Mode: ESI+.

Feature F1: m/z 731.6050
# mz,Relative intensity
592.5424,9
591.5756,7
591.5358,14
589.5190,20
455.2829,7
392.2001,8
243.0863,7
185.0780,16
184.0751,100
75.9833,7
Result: Assigned ions: 592.5424 C34H75NO4P+, 184.0751 C12H10NO+. Fragments are those of a sphingomyelin. Mass fits SM 36:1;O2, C41H83N2O6P, as [M+H]+. It comes off at 8.9 min.

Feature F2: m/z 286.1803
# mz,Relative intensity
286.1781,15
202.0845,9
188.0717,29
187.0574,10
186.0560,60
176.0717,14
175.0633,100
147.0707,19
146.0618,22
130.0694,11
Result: Fragment formulas: 188.0717 C11H10NO2+, 186.0560 C11H8NO2+. Likely formula C18H23NO2 ([M+H]+, ion C18H24NO2+). Class: Quinolines and derivatives. (p = 0.92). It comes off at 10.4 min.
Possible structures for C18H23NO2 [M+H]+ (probability): 1-hydroxy-2-(non-1-en-1-yl)quinolin-4-one, CCCCCCCC=Cc1cc(=O)c2ccccc2n1O, p=0.30; CCCCCCCC=Cc1[nH]c2ccccc2c(=O)c1O (in silico), p=0.12; something else, p=0.58

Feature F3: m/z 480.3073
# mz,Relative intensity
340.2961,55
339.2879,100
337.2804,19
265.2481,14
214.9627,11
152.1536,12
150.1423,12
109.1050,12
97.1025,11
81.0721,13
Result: Main product ions: 339.2879 C21H39O3+, 97.1025 C7H13+. [M+H]+ of LPE 18:1, C23H46NO7P (rule-based lipid annotation). It comes off at 6.7 min.

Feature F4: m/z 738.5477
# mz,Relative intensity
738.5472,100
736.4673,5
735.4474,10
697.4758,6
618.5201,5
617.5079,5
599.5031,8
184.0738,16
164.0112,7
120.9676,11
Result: Assigned ions: 599.5031 C39H67O4+, 184.0738 C5H15NO4P+, 164.0112 C4H7NO4P+, 120.9676 C2H2O4P+. ether phosphatidylcholine; PC O-34:5; C42H76NO7P; [M+H]+. It comes off at 10.6 min.

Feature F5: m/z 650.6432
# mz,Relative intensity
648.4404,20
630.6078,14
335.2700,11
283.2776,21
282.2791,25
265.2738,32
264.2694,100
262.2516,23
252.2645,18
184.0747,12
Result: Assigned ions: 282.2791 C18H36NO+, 264.2694 C18H34N+, 262.2516 C18H32N+. ceramide; Cer 18:1;O2/24:0; C42H83NO3; [M+H]+. It comes off at 10.7 min.

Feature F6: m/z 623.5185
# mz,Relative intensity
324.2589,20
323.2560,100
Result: Ion formula C36H72NaO6+; adduct and structure open. Class: Fatty Acyls. (p = 0.97). It comes off at 7.6 min.

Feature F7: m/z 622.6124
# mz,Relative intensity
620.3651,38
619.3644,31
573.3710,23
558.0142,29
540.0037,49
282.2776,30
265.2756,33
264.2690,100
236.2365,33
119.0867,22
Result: Peaks explained: 264.2690 C18H34N+, 236.2365 C16H30N+. Cer 40:1;O2, C40H79NO3, [M+H]+; ceramide by its class-specific fragments. It comes off at 11.5 min.

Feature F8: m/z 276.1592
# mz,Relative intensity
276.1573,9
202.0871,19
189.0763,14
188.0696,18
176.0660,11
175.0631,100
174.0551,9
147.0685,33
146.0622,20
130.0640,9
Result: Main product ions: 202.0871 C12H12NO2+, 188.0696 C11H10NO2+, 174.0551 C10H8NO2+, 130.0640 C9H8N+. Likely formula C16H21NO3 ([M+H]+, ion C16H22NO3+). Class: Quinolines and derivatives. (p = 0.92). It comes off at 10.5 min.
Possible structures for C16H21NO3 [M+H]+ (probability): 3-hydroxy-2-(7-hydroxyheptyl)-1H-quinolin-4-one, OCCCCCCCc1nc2ccccc2c(O)c1O (in silico), p=0.11; something else, p=0.89

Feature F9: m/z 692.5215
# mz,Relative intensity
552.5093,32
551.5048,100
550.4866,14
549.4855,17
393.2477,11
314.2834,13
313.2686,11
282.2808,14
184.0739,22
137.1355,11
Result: Peaks explained: 551.5048 C35H67O4+, 184.0739 C5H15NO4P+. Ion formula C37H75NO8P+; adduct and structure open. Class: Glycerophospholipids. (p = 1.00). It comes off at 9.2 min.

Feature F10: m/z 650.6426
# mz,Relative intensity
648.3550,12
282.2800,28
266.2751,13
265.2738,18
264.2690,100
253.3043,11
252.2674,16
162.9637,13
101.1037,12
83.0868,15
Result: Assigned ions: 282.2800 C18H36NO+, 264.2690 C18H34N+, 252.2674 C17H34N+, 83.0868 C6H11+. Fragments are those of a ceramide. Mass fits Cer 18:1;O2/24:0, C42H83NO3, as [M+H]+. It comes off at 13.1 min.

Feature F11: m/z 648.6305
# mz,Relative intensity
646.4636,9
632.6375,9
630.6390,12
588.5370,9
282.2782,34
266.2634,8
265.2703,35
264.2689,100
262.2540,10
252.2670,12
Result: Main product ions: 282.2782 C18H36NO+, 264.2689 C18H34N+, 262.2540 C18H32N+, 252.2670 C17H34N+. Level 3: Cer 18:1;O2/24:1 | C42H81NO3 | [M+H]+. It comes off at 10.7 min.

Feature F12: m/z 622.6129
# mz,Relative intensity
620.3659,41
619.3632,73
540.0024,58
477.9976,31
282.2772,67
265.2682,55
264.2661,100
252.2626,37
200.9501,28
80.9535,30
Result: Lipid: Cer 18:1;O2/22:0 (C40H79NO3, [M+H]+). Double-bond positions are not determined. It comes off at 13.1 min.

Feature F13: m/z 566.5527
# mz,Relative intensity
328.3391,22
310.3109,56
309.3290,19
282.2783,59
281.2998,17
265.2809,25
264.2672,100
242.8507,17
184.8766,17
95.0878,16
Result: Fragments: 310.3109 C20H40NO+, 282.2783 C18H36NO+, 264.2672 C18H34N+. Cer 18:1;O2/18:0, C36H71NO3, [M+H]+; ceramide by its class-specific fragments. It comes off at 11.5 min.

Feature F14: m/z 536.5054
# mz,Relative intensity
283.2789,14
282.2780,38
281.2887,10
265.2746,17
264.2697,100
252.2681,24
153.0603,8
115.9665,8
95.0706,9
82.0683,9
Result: Peaks explained: 282.2780 C18H36NO+, 264.2697 C18H34N+, 252.2681 C17H34N+. Head-group and chain ions give ceramide: Cer 18:1;O2/16:1, C34H65NO3, [M+H]+. It comes off at 11.8 min.

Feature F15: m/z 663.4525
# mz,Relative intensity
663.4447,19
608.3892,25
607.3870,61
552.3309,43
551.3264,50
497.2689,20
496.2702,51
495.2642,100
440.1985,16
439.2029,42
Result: The precursor loses C4H8 (butene) to 607.3870. Formula C42H63O4P, ion [M+H]+. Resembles Tris(2,4-di-tert-butylphenyl)phosphate (CC(C)(C)c1ccc(OP(=O)(Oc2ccc(C(C)(C)C)cc2C(C)(C)C)Oc2ccc(C(C)(C)C)cc2C(C)(C)C)c(C(C)(C)C)c1) but not peak for peak; possibly an isomer. (Organic acids and derivatives > Organic phosphoric acids and derivatives). It comes off at 12.9 min.

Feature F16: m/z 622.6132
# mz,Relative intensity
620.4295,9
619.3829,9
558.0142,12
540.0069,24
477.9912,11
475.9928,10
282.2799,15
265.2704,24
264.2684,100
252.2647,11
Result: Peaks explained: 282.2799 C18H36NO+, 264.2684 C18H34N+. Lipid: Cer 18:1;O2/22:0 (C40H79NO3, [M+H]+). Double-bond positions are not determined. It comes off at 10.2 min.

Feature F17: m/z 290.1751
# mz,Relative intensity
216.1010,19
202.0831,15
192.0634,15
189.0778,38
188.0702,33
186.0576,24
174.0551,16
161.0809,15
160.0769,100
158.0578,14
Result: Assigned ions: 216.1010 C13H14NO2+, 188.0702 C11H10NO2+, 174.0551 C10H8NO2+, 160.0769 C10H10NO+. Ion formula C17H24NO3+; adduct and structure open. (p = 0.92). It comes off at 5.7 min.

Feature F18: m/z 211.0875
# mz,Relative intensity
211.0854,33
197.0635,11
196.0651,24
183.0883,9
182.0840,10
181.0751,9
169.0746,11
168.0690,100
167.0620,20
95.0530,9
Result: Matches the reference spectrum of Pyocyanin. Formula C13H10N2O, ion [M+H]+, structure c1ccc2n(C)c3ccccc3nc-2c1=O. Could also be 2-Methoxyphenazine (COc1ccc2nc3ccccc3nc2c1). (Organoheterocyclic compounds > Diazanaphthalenes). It comes off at 0.3 min.

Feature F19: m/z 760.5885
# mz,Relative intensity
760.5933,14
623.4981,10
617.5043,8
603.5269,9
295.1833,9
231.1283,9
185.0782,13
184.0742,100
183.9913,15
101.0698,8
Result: Fragments are those of a phosphatidylcholine. Mass fits PC 34:1, C42H82NO8P, as [M+H]+. It comes off at 9.4 min.

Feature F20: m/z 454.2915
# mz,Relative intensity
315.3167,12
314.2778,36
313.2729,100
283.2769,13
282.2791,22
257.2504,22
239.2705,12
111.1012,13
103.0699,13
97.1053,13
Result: Fragment formulas: 313.2729 C19H37O3+, 282.2791 C18H36NO+. Fragments are those of a lysophosphatidylethanolamine. Mass fits LPE 16:0, C21H44NO7P, as [M+H]+. It comes off at 6.6 min.

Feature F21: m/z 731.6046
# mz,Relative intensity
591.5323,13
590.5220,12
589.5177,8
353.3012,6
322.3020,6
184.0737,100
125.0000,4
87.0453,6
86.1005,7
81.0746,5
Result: Fragment formulas: 184.0737 C5H15NO4P+, 125.0000 C2H6O4P+, 87.0453 C4H7O2+. Level 3: SM 36:1;O2 | C41H83N2O6P | [M+H]+. It comes off at 9.9 min.

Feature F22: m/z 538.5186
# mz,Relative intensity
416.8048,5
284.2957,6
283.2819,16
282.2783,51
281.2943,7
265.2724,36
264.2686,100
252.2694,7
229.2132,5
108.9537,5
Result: Peaks explained: 282.2783 C18H36NO+, 264.2686 C18H34N+, 252.2694 C17H34N+. Head-group and chain ions give ceramide: Cer 18:1;O2/16:0, C34H67NO3, [M+H]+. It comes off at 12.0 min.

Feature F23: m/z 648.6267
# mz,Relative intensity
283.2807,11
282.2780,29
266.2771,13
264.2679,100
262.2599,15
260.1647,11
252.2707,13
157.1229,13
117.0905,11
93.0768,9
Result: Main product ions: 282.2780 C18H36NO+, 264.2679 C18H34N+, 252.2707 C17H34N+, 157.1229 C9H17O2+, 117.0905 C6H13O2+. Fragments are those of a ceramide. Mass fits Cer 18:1;O2/24:1, C42H81NO3, as [M+H]+. It comes off at 9.9 min.

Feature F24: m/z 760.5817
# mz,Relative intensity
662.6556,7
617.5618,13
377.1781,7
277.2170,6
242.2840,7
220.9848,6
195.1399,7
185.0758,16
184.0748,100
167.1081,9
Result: Assigned ions: 617.5618 C37H78O4P+, 242.2840 C16H36N+, 167.1081 C10H15O2+. phosphatidylcholine; PC 34:1; C42H82NO8P; [M+H]+. It comes off at 8.8 min.

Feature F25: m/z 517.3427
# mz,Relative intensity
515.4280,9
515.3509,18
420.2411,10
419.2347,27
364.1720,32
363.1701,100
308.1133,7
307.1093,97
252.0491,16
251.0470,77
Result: Peaks explained: 419.2347 C24H36O4P+, 363.1701 C20H28O4P+, 307.1093 C16H20O4P+, 251.0470 C12H12O4P+. Likely formula C31H49O4P ([M+H]+, ion C31H50O4P+). Class: Organic phosphoric acids and derivatives. (p = 0.91). It comes off at 10.4 min.
Possible structures for C31H49O4P [M+H]+ (probability): CC(C)OP(=O)(Oc1ccc(C(C)(C)C)cc1C(C)(C)C)Oc1ccc(C(C)(C)C)cc1C(C)(C)C (in silico), p=0.14; CCCOP(=O)(Oc1ccc(C(C)(C)C)cc1C(C)(C)C)Oc1ccc(C(C)(C)C)cc1C(C)(C)C (in silico), p=0.06; something else, p=0.80

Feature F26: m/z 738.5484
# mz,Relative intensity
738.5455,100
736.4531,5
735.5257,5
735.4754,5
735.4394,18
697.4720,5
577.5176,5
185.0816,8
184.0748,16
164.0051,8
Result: Not annotated. It comes off at 10.6 min.

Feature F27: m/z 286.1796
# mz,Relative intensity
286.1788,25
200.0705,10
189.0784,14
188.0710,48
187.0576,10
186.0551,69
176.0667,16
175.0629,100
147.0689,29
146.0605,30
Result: Peaks explained: 188.0710 C11H10NO2+, 186.0551 C11H8NO2+, 146.0605 C9H8NO+. Likely formula C18H23NO2 ([M+H]+, ion C18H24NO2+). Class: Quinolines and derivatives. (p = 0.92). It comes off at 9.8 min.
Possible structures for C18H23NO2 [M+H]+ (probability): 1-hydroxy-2-(non-1-en-1-yl)quinolin-4-one, CCCCCCCC=Cc1cc(=O)c2ccccc2n1O, p=0.30; CCCCCCCC=Cc1[nH]c2ccccc2c(=O)c1O (in silico), p=0.12; something else, p=0.58

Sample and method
Organism listed for the study: Homo sapiens
MS platform: maXis
Preparation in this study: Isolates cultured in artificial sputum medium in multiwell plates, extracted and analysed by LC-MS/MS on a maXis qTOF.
Material: culture
Medium: artificial sputum medium
Data set: CF Strains ASM Media
Tags: Cystic Fibrosis, isolates, pathogen
